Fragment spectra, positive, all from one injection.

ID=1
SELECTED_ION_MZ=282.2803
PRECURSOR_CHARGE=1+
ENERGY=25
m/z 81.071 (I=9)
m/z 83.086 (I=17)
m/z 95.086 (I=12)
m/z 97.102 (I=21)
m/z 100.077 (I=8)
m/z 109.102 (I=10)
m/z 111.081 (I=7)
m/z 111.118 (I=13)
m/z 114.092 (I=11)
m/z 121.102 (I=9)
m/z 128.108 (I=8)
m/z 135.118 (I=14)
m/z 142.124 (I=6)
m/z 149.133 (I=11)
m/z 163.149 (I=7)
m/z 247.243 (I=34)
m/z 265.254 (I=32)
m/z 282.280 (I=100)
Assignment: Composition C18H36NO+; not identified further. Confidence 1.00. It comes off at 3.1 min.
Peak formulas, by exact mass: 81.071 C6H9+; 83.086 C6H11+ (loss of C12H25NO); 95.086 C7H11+ (loss of C11H25NO); 97.102 C7H13+ (loss of C11H23NO); 100.077 C5H10NO+ (loss of C13H26); 109.102 C8H13+ (loss of C10H23NO); 111.081 C7H11O+ (loss of C11H25N); 111.118 C8H15+ (loss of C10H21NO); 114.092 C6H12NO+ (loss of C12H24); 121.102 C9H13+ (loss of C9H23NO); 128.108 C7H14NO+ (loss of C11H22); 135.118 C10H15+ (loss of C8H21NO); 142.124 C8H16NO+ (loss of C10H20); 149.133 C11H17+ (loss of C7H19NO); 247.243 C18H31+ (loss of H2O + NH3); 265.254 C18H33O+ (loss of NH3); 282.280 C18H36NO+ (precursor)

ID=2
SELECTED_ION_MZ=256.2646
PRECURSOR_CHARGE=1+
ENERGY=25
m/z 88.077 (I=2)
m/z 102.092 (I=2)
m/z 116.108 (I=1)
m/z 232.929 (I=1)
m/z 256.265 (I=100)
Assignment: Composition C16H34NO+; not identified further. Possibly formed in the source. Confidence 1.00. It comes off at 3.1 min.
Peak formulas, by exact mass: 88.077 C4H10NO+ (loss of C12H24); 102.092 C5H12NO+ (loss of C11H22); 116.108 C6H14NO+ (loss of C10H20); 256.265 C16H34NO+ (precursor)

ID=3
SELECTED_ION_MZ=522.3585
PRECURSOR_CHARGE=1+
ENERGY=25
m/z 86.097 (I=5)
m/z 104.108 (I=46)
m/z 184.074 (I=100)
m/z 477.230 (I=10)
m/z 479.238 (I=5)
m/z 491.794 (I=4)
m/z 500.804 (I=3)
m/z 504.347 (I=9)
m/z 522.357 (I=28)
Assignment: Level 3: LPC 18:1 | C26H52NO7P | [M+H]+. The chain is known only by its carbons and double bonds. It comes off at 3.1 min.
Peak formulas, by exact mass: 86.097 C5H12N+; 104.108 C5H14NO+; 184.074 C5H15NO4P+; 522.357 C26H53NO7P+ (precursor)

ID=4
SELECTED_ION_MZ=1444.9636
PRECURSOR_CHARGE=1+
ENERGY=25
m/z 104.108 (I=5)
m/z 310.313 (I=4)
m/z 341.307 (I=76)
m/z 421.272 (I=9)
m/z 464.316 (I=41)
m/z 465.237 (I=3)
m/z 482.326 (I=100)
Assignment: Unassigned. It comes off at 3.1 min.

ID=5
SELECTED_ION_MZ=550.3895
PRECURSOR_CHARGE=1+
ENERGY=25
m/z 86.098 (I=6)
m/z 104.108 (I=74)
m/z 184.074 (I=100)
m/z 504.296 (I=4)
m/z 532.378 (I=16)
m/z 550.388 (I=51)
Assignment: LPC 20:1, C28H56NO7P, [M+H]+; lysophosphatidylcholine by its class-specific fragments. It comes off at 3.2 min.
Peak formulas, by exact mass: 86.098 C5H12N+; 104.108 C5H14NO+; 184.074 C5H15NO4P+; 550.388 C28H57NO7P+ (precursor)

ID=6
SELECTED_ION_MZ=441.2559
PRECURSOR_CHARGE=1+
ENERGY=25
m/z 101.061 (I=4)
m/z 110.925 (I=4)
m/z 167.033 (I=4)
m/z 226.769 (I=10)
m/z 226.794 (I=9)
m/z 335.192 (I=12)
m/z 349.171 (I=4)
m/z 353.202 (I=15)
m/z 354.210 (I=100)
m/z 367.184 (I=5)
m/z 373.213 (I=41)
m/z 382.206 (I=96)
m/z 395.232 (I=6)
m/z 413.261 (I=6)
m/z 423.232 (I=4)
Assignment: No annotation. It comes off at 3.2 min.

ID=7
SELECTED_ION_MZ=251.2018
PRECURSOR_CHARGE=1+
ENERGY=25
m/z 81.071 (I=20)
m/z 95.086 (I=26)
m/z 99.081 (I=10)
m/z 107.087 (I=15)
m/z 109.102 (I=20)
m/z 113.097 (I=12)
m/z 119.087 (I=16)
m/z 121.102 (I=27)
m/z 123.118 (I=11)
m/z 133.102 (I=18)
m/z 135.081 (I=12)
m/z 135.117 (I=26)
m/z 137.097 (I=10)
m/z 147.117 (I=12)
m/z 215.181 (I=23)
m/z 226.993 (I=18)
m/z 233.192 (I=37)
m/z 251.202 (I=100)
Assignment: Composition C16H27O2+; not identified further. Confidence 1.00. It comes off at 3.2 min.
Peak formulas, by exact mass: 81.071 C6H9+ (loss of C10H18O2); 95.086 C7H11+ (loss of C9H16O2); 99.081 C6H11O+ (loss of C10H16O); 107.087 C8H11+ (loss of C8H16O2); 109.102 C8H13+ (loss of C8H14O2); 113.097 C7H13O+ (loss of C9H14O); 119.087 C9H11+ (loss of C7H16O2); 121.102 C9H13+ (loss of C7H14O2); 123.118 C9H15+ (loss of C7H12O2); 133.102 C10H13+ (loss of C6H14O2); 135.081 C9H11O+ (loss of C7H16O); 135.117 C10H15+ (loss of C6H12O2); 137.097 C9H13O+ (loss of C7H14O); 147.117 C11H15+ (loss of C5H12O2); 215.181 C16H23+ (loss of 2 H2O); 233.192 C16H25O+ (loss of H2O); 251.202 C16H27O2+ (precursor)

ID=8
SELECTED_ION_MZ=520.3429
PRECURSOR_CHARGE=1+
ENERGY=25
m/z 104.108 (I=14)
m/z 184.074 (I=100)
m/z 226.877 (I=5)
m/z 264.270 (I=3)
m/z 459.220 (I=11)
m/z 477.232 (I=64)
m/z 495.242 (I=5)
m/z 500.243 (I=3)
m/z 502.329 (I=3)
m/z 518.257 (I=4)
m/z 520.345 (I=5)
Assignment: Fragments are those of a lysophosphatidylcholine. Mass fits LPC 18:2, C26H50NO7P, as [M+H]+. The chain is known only by its carbons and double bonds. It comes off at 3.2 min.
Peak formulas, by exact mass: 104.108 C5H14NO+; 184.074 C5H15NO4P+; 520.345 C26H51NO7P+ (precursor)

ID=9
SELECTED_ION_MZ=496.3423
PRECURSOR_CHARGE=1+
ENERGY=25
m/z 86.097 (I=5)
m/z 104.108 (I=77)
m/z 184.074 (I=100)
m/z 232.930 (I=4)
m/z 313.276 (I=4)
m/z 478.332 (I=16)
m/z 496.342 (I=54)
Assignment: Lipid: LPC 16:0 (C24H50NO7P, [M+H]+). Branching and the place of the chain on the backbone are not determined. It comes off at 3.2 min.
Peak formulas, by exact mass: 86.097 C5H12N+; 104.108 C5H14NO+; 184.074 C5H15NO4P+; 478.332 C24H49NO6P+ (loss of H2O); 496.342 C24H51NO7P+ (precursor)

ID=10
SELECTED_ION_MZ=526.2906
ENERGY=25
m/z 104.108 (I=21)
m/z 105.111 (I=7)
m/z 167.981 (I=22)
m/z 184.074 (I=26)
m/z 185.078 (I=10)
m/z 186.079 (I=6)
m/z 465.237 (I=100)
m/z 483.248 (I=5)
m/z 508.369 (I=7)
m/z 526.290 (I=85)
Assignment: Unknown. It comes off at 3.2 min.

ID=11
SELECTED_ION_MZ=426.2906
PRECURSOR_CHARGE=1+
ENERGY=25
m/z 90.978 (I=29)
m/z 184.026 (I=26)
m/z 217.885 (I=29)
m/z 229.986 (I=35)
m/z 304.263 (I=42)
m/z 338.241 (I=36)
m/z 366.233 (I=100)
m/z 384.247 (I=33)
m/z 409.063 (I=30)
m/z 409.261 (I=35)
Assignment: No confident match or formula. It comes off at 3.2 min.

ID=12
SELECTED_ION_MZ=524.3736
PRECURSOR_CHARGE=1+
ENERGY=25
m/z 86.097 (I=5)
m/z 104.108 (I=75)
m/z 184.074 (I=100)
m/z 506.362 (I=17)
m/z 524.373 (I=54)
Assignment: lysophosphatidylcholine; LPC 18:0; C26H54NO7P; [M+H]+. It comes off at 3.2 min.
Peak formulas, by exact mass: 86.097 C5H12N+; 104.108 C5H14NO+; 184.074 C5H15NO4P+; 524.373 C26H55NO7P+ (precursor)

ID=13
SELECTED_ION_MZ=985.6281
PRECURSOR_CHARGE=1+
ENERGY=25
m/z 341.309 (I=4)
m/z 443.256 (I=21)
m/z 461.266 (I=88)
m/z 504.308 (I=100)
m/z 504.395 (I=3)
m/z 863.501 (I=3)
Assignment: Composition C46H96N2NaO14P2+; not identified further. Confidence 0.97. It comes off at 3.2 min.

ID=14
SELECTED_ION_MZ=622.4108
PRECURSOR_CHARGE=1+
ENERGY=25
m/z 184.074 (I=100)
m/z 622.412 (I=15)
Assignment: Ion C31H61NO9P+, likely [M]+ of C31H61NO9P; structure open. Confidence 0.94. It comes off at 3.2 min.
Peak formulas, by exact mass: 184.074 C5H15NO4P+; 622.412 C31H61NO9P+ (precursor)

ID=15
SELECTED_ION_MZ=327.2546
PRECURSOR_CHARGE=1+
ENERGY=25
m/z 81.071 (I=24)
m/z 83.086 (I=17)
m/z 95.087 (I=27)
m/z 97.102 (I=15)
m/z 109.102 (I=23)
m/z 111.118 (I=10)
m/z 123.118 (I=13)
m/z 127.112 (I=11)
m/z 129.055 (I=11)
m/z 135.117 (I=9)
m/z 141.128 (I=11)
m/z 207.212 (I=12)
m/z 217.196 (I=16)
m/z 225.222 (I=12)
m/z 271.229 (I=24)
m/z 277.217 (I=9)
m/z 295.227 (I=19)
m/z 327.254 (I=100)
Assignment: Composition C19H35O4+; not identified further. Confidence 0.97. It comes off at 3.2 min.
Peak formulas, by exact mass: 81.071 C6H9+; 83.086 C6H11+; 95.087 C7H11+; 97.102 C7H13+; 109.102 C8H13+; 111.118 C8H15+; 123.118 C9H15+; 127.112 C8H15O+; 129.055 C6H9O3+ (loss of C13H26O); 135.117 C10H15+ (loss of C9H20O4); 141.128 C9H17O+ (loss of C10H18O3); 207.212 C15H27+ (loss of C4H8O4); 271.229 C16H31O3+ (loss of C3H4O); 327.254 C19H35O4+ (precursor)

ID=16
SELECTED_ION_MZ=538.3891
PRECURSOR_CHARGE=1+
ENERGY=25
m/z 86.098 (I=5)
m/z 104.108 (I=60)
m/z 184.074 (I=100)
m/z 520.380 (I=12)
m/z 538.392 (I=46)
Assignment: lysophosphatidylcholine; LPC 19:0; C27H56NO7P; [M+H]+. Branching and the place of the chain on the backbone are not determined. It comes off at 3.3 min.
Peak formulas, by exact mass: 86.098 C5H12N+; 104.108 C5H14NO+; 184.074 C5H15NO4P+; 520.380 C27H55NO6P+ (loss of H2O); 538.392 C27H57NO7P+ (precursor)

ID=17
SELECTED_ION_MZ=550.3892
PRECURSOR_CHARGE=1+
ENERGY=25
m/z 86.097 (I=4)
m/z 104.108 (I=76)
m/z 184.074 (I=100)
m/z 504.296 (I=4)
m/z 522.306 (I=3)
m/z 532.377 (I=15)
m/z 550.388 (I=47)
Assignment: lysophosphatidylcholine; LPC 20:1; C28H56NO7P; [M+H]+. It comes off at 3.3 min.
Peak formulas, by exact mass: 86.097 C5H12N+; 104.108 C5H14NO+; 184.074 C5H15NO4P+; 550.388 C28H57NO7P+ (precursor)

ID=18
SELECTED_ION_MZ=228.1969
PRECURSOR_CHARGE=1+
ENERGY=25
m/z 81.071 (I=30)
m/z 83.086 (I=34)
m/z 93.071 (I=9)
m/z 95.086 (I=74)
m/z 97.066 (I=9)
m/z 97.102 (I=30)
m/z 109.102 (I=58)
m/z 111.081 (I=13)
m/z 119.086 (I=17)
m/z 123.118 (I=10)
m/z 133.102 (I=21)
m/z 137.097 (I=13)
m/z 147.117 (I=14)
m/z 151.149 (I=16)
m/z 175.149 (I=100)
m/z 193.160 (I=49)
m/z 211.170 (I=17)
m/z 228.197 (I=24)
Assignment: Composition C13H26NO2+; not identified further. Confidence 1.00. It comes off at 3.3 min.
Peak formulas, by exact mass: 81.071 C6H9+ (loss of C7H17NO2); 83.086 C6H11+ (loss of C7H15NO2); 93.071 C7H9+ (loss of C6H17NO2); 95.086 C7H11+ (loss of C6H15NO2); 97.066 C6H9O+ (loss of C7H17NO); 97.102 C7H13+ (loss of C6H13NO2); 109.102 C8H13+ (loss of C5H13NO2); 111.081 C7H11O+ (loss of C6H15NO); 119.086 C9H11+ (loss of C4H15NO2); 123.118 C9H15+ (loss of C4H11NO2); 133.102 C10H13+ (loss of C3H13NO2); 147.117 C11H15+ (loss of C2H11NO2); 151.149 C11H19+ (loss of C2H7NO2); 175.149 C13H19+ (loss of 2 H2O + NH3); 193.160 C13H21O+ (loss of H2O + NH3); 228.197 C13H26NO2+ (precursor)

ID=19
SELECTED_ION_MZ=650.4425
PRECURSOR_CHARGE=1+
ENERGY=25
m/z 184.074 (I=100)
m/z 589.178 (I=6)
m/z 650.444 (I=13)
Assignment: Composition C33H65NO9P+; not identified further. Confidence 0.99. It comes off at 3.3 min.
Peak formulas, by exact mass: 184.074 C5H15NO4P+; 650.444 C33H65NO9P+ (precursor)

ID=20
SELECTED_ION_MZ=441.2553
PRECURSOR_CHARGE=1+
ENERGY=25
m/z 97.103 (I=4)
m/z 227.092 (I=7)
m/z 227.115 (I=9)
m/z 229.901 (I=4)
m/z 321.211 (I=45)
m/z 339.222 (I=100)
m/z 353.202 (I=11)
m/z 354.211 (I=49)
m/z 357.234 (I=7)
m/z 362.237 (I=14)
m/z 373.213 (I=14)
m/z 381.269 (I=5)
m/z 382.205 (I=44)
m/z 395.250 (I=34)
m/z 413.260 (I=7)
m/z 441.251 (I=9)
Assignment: No annotation. It comes off at 3.3 min.

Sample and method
Instrument: Thermo Q Exactive Plus Orbitrap
Run type: pooled QC
Method: positive mode, reversed phase C18
Sample: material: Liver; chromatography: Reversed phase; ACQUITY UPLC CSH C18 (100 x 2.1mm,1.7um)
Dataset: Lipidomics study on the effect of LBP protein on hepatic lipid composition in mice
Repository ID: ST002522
